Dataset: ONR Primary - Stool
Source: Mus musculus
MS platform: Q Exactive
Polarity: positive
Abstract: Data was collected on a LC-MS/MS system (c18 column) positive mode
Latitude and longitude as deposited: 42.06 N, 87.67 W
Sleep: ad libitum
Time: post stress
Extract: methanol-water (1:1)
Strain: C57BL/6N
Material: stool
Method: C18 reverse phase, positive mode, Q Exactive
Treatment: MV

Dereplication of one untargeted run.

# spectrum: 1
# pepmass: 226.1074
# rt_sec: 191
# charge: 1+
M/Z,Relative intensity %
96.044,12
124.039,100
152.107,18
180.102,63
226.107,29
Main product ions: 180.102 C10H14NO2+, 152.107 C9H14NO+, 124.039 C6H6NO2+, 96.044 C5H6NO+. Likely formula C11H15NO4 ([M+H]+, ion C11H16NO4+). Likely class: Carboxylic acids and derivatives.
Chance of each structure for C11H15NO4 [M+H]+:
Furoyl-leucine, CC(C)CC(NC(=O)c1ccco1)C(=O)O, p=0.15
C=C=CC(=O)C(=O)NC(CC(C)C)C(=O)O (in silico), p=0.06
something else, p=0.79

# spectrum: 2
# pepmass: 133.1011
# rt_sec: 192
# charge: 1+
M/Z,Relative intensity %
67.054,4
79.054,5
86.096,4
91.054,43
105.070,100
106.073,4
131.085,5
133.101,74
Main product ions: 105.070 C8H9+, 91.054 C7H7+, 79.054 C6H7+, 67.054 C5H7+. Composition C10H13+; not identified further.

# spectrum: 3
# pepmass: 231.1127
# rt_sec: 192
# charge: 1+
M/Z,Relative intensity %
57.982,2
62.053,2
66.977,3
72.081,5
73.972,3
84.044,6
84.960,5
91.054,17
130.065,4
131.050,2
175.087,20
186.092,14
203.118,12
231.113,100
Main product ions: 175.087 C10H11N2O+, 91.054 C7H7+. Composition C13H15N2O2+; not identified further. Likely class: Carboxylic acids and derivatives.
Chance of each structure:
O=C1NC2CCC(=O)N2C1Cc1ccccc1 as [M+H]+, p=0.06
3-benzyl-6-(2-hydroxyethyl)piperazine-2,5-dione, O=C1NC(Cc2ccccc2)C(=O)NC1CCO as [M+H-H2O]+, p=0.04
something else, p=0.90

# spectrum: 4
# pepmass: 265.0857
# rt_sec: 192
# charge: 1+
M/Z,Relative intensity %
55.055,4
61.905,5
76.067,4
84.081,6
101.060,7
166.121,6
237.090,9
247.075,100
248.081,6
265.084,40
Assigned ions: 247.075 C17H11O2+, 237.090 C16H13O2+. Best ion formula, uncertain: C17H13O3+.

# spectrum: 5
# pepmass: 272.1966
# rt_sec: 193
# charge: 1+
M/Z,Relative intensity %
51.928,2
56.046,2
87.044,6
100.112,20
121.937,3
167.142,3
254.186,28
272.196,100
Fragment formulas: 254.186 C13H24N3O2+, 167.142 C11H19O+, 100.112 C6H14N+, 87.044 C4H7O2+. Best ion formula, uncertain: C13H26N3O3+.

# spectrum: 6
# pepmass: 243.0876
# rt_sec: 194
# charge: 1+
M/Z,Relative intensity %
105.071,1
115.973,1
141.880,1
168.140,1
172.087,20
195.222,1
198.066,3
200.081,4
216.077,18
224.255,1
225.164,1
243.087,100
Assigned ions: 216.077 C11H10N3O2+, 200.081 C11H10N3O+, 172.087 C10H10N3+. [M+H]+ of C12H10N4O2: lumichrome, Cc1cc2nc3[nH]c(=O)[nH]c(=O)c3nc2cc1C. Likely class: Pteridines and derivatives.
Chance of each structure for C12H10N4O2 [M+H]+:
lumichrome, Cc1cc2nc3[nH]c(=O)[nH]c(=O)c3nc2cc1C, p=0.93
something else, p=0.07

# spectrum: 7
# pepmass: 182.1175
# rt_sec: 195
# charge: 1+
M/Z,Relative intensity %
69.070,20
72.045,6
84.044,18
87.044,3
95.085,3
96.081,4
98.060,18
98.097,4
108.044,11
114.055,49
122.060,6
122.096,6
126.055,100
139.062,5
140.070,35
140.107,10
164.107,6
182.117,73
Fragments: 140.070 C7H10NO2+, 126.055 C6H8NO2+, 114.055 C5H8NO2+. Composition C10H16NO2+; not identified further.

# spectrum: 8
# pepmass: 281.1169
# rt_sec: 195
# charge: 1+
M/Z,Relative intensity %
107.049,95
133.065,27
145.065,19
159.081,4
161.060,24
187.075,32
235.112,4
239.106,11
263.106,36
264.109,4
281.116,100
Peaks explained: 263.106 C18H15O2+, 187.075 C12H11O2+, 133.065 C9H9O+, 107.049 C7H7O+. Composition C18H17O3+; not identified further.

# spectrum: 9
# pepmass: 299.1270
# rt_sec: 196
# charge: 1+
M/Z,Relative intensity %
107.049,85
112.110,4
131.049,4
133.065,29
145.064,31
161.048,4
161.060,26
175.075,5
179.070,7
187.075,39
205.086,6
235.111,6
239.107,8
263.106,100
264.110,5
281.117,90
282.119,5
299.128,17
Losses: H2O (water) to 281.117, H4O2 (two waters) to 263.106. Enterolactone, C18H18O4, [M+H]+, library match (level 2). SMILES O=C1OCC(Cc2cccc(O)c2)C1Cc1cccc(O)c1

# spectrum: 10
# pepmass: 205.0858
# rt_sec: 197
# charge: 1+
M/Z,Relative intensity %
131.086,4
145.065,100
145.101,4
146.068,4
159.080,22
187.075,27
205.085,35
Assigned ions: 187.075 C12H11O2+, 145.065 C10H9O+. Composition C12H13O3+; not identified further.

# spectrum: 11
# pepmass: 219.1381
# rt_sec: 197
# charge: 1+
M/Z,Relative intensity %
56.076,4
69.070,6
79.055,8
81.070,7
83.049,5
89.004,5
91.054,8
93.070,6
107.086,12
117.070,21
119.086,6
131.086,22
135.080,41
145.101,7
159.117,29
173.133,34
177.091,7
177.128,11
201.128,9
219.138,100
Assigned ions: 173.133 C13H17+, 159.117 C12H15+, 135.080 C9H11O+. Composition C14H19O2+; not identified further.

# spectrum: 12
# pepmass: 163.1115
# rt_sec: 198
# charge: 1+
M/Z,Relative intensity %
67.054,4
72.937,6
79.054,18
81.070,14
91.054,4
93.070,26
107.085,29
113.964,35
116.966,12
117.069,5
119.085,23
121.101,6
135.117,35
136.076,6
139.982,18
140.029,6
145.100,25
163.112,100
Assigned ions: 135.117 C10H15+, 107.085 C8H11+. Composition C11H15O+; not identified further.
